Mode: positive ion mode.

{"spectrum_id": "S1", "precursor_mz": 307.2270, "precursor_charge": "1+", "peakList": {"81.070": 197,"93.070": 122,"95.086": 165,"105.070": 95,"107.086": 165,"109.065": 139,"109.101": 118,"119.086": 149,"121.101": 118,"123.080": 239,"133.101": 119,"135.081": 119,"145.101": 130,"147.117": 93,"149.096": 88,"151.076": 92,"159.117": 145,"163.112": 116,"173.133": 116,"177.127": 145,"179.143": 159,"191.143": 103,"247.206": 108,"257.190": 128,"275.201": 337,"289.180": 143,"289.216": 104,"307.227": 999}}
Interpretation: Composition C19H31O3+; not identified further. RT = 9.8 min

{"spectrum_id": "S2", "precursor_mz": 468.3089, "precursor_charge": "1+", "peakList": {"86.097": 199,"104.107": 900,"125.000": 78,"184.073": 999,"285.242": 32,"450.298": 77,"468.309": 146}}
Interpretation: Fragments are those of a lysophosphatidylcholine. Mass fits LPC 14:0, C22H46NO7P, as [M+H]+. The spectrum gives chain length, not branching or attachment site. RT = 9.8 min

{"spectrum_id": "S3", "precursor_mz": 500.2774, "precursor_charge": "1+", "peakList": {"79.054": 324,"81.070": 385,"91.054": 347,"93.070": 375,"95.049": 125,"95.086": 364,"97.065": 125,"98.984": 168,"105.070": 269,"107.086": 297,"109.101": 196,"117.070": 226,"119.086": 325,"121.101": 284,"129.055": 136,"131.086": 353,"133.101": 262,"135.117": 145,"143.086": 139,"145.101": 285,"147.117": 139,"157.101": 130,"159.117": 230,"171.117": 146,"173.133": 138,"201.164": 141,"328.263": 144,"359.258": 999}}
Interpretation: Peaks explained: 359.258 C23H35O3+, 93.070 C7H9+, 81.070 C6H9+. Lipid: LPE 20:5 (C25H42NO7P, [M+H]+). RT = 9.8 min

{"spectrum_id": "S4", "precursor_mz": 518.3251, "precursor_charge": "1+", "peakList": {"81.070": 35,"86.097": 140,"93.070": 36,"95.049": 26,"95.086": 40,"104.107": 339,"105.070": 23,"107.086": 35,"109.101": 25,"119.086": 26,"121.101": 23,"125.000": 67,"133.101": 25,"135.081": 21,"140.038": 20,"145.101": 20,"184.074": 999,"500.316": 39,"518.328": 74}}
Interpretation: lysophosphatidylcholine; LPC 18:3; C26H48NO7P; [M+H]+. RT = 9.8 min

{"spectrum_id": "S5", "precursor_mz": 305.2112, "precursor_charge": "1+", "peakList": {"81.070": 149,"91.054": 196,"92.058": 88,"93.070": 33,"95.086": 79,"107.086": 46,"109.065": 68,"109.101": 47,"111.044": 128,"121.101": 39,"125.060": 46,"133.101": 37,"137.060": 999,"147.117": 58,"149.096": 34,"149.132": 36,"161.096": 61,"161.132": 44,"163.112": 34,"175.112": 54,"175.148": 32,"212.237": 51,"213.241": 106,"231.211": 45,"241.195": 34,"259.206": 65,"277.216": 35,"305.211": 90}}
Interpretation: Fragment formulas: 137.060 C8H9O2+, 111.044 C6H7O2+, 109.065 C7H9O+, 95.086 C7H11+, 91.054 C7H7+, 81.070 C6H9+. Composition C19H29O3+; not identified further. RT = 9.8 min

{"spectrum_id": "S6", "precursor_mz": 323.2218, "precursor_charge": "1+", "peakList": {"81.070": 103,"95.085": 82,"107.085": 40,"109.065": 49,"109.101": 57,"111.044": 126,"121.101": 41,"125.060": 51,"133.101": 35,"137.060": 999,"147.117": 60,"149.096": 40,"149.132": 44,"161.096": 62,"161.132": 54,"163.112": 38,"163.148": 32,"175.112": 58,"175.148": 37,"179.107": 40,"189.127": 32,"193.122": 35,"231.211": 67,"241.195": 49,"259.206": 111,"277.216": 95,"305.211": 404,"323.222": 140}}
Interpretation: Fragment formulas: 305.211 C19H29O3+, 277.216 C18H29O2+, 259.206 C18H27O+, 137.060 C8H9O2+, 111.044 C6H7O2+, 81.070 C6H9+. Composition C19H31O4+; not identified further. RT = 9.8 min

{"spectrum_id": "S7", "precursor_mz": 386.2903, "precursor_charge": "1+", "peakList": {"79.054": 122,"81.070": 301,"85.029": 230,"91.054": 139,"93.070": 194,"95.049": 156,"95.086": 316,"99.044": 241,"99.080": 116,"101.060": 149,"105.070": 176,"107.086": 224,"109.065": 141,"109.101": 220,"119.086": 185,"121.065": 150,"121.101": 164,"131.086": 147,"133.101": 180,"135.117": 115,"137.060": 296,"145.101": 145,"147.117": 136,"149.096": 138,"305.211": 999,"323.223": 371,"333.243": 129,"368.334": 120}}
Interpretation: Composition C21H40NO5+; not identified further. RT = 9.9 min

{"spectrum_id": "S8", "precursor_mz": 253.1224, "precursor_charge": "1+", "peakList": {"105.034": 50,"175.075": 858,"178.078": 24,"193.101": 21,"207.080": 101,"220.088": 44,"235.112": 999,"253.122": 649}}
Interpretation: Peaks explained: 235.112 C17H15O+, 207.080 C15H11O+, 175.075 C11H11O2+. C17H17O2+; most likely C17H16O2 as [M+H]+. No structure assigned. RT = 9.9 min

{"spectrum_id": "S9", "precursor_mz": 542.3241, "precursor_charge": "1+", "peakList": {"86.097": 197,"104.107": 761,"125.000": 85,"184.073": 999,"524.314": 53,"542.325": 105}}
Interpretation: Fragments are those of a lysophosphatidylcholine. Mass fits LPC 20:5, C28H48NO7P, as [M+H]+. RT = 9.9 min

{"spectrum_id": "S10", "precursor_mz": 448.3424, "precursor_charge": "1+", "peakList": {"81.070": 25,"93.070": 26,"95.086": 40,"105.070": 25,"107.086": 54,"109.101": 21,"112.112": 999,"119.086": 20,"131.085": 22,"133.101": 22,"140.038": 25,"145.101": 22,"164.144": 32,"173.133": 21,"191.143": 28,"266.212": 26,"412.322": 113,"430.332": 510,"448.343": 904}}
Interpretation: Composition C27H46NO4+; not identified further. Class: Steroids and steroid derivatives. RT = 9.9 min

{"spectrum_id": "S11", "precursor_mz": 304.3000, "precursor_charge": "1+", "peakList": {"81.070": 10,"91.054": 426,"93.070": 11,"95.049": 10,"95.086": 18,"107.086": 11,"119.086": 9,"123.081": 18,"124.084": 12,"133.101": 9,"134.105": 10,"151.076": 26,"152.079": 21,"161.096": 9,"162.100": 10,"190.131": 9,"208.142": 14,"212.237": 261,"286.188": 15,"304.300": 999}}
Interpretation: Peaks explained: 212.237 C14H30N+, 95.086 C7H11+, 91.054 C7H7+. Benzododecinium, CCCCCCCCCCCC[N+](C)(C)Cc1ccccc1 or a close isomer (C21H38N, [M]+). Class: Benzene and substituted derivatives. RT = 9.9 min.
Candidates for C21H38N [M]+, with the chance of each: 93% Benzododecinium, CCCCCCCCCCCC[N+](C)(C)Cc1ccccc1; 7% other

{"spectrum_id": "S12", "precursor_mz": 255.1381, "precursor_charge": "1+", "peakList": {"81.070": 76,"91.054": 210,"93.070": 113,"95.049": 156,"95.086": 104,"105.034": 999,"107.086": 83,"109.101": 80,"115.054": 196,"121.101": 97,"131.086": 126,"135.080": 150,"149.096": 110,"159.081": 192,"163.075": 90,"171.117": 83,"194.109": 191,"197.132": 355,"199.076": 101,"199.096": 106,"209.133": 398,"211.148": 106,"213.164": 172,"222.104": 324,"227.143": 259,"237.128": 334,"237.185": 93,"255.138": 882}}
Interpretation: Composition C17H19O2+; not identified further. RT = 10.0 min

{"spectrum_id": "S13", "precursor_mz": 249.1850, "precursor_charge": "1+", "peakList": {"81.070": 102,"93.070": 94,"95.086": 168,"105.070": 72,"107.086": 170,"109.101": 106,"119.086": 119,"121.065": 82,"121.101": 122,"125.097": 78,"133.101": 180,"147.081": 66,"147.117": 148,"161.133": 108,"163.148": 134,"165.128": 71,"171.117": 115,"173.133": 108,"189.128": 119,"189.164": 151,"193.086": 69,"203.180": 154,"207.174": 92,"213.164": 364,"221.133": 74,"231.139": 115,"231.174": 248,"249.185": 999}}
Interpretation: Composition C16H25O2+; not identified further. RT = 10.0 min

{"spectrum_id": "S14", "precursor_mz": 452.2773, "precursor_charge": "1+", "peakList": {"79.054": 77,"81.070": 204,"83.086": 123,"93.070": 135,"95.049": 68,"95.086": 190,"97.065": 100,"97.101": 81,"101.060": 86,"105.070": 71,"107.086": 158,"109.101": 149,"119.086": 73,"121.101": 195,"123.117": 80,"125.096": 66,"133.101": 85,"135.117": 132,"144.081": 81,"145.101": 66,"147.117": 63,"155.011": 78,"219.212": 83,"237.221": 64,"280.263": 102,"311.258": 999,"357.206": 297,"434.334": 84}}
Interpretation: Fragments are those of a lysophosphatidylethanolamine. Mass fits LPE 16:1, C21H42NO7P, as [M+H]+. RT = 10.0 min

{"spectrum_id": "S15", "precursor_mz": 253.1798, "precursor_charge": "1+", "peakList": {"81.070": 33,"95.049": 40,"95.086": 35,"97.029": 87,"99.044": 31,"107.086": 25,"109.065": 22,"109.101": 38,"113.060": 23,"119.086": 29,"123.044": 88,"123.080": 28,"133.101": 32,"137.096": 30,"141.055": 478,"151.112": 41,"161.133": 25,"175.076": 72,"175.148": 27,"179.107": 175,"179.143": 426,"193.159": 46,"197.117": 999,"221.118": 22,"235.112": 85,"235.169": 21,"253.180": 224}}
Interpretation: Peaks explained: 197.117 C11H17O3+, 179.143 C12H19O+, 179.107 C11H15O2+, 141.055 C7H9O3+. C15H25O3+; most likely C15H24O3 as [M+H]+. No structure assigned. RT = 10.0 min

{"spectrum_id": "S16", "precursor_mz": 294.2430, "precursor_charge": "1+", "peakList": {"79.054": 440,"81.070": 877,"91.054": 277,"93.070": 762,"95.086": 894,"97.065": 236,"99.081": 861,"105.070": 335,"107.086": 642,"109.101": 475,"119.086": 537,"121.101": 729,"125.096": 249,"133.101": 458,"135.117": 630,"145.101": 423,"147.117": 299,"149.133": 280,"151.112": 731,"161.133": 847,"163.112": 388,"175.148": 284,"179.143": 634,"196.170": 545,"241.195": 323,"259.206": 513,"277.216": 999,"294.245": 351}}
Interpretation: Composition C18H32NO2+; not identified further. RT = 10.0 min

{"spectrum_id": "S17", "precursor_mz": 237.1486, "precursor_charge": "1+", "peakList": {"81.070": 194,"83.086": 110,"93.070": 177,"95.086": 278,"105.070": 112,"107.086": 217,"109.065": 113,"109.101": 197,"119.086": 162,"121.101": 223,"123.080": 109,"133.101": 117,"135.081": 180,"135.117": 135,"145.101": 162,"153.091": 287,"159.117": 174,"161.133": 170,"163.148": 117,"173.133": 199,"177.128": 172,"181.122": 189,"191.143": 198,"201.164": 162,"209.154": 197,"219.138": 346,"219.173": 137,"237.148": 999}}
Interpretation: Main product ions: 219.138 C14H19O2+, 153.091 C9H13O2+, 95.086 C7H11+. Composition C14H21O3+; not identified further. RT = 10.1 min

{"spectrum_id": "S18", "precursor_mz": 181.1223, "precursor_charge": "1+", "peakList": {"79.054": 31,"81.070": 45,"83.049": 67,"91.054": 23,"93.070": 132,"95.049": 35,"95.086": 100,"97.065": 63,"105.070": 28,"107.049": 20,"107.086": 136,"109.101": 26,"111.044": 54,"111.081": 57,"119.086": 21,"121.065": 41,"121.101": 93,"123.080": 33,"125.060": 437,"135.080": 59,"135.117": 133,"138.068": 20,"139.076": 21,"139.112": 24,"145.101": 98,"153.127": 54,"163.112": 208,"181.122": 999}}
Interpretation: Peaks explained: 163.112 C11H15O+, 135.117 C10H15+, 125.060 C7H9O2+, 107.086 C8H11+, 95.086 C7H11+, 93.070 C7H9+. Composition C11H17O2+; not identified further. Possibly an in-source product of S17. RT = 10.1 min

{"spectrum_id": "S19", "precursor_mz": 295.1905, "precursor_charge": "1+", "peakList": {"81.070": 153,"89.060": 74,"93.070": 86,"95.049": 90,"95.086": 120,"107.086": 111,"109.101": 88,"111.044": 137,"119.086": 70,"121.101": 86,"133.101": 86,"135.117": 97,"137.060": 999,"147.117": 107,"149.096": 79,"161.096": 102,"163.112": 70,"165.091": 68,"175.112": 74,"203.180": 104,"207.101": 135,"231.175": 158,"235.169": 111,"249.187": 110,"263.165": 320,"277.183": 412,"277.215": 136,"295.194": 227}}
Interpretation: Composition C17H27O4+; not identified further. RT = 10.1 min

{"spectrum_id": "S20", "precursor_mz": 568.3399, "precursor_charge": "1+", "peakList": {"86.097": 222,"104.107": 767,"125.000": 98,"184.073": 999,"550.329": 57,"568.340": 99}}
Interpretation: Fragments are those of a lysophosphatidylcholine. Mass fits LPC 22:6, C30H50NO7P, as [M+H]+. RT = 10.1 min

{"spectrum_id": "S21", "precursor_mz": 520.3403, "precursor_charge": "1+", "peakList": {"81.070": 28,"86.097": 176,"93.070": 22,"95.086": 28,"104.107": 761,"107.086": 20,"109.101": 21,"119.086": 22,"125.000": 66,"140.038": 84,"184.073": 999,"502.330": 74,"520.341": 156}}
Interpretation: Peaks explained: 184.073 C5H15NO4P+, 104.107 C5H14NO+, 86.097 C5H12N+. [M+H]+ of LPC 18:2, C26H50NO7P (rule-based lipid annotation). RT = 10.1 min

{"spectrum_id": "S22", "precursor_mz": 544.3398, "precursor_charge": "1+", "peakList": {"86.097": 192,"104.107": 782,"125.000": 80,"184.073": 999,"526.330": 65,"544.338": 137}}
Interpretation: Assigned ions: 184.073 C5H15NO4P+, 125.000 C2H6O4P+, 104.107 C5H14NO+, 86.097 C5H12N+. Level 3: LPC 20:4 | C28H50NO7P | [M+H]+. RT = 10.1 min

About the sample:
Source given for the study: environmental samples
Instrument: Q Exactive
Study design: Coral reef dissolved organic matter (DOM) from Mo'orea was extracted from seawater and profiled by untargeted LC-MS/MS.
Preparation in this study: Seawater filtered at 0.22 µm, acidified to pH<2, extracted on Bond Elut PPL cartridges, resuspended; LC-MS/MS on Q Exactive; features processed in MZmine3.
Method: Q Exactive LC-MS/MS, PPL extract
Setting: coral reef, Mo'orea
Material: seawater DOM (PPL extract)
Study: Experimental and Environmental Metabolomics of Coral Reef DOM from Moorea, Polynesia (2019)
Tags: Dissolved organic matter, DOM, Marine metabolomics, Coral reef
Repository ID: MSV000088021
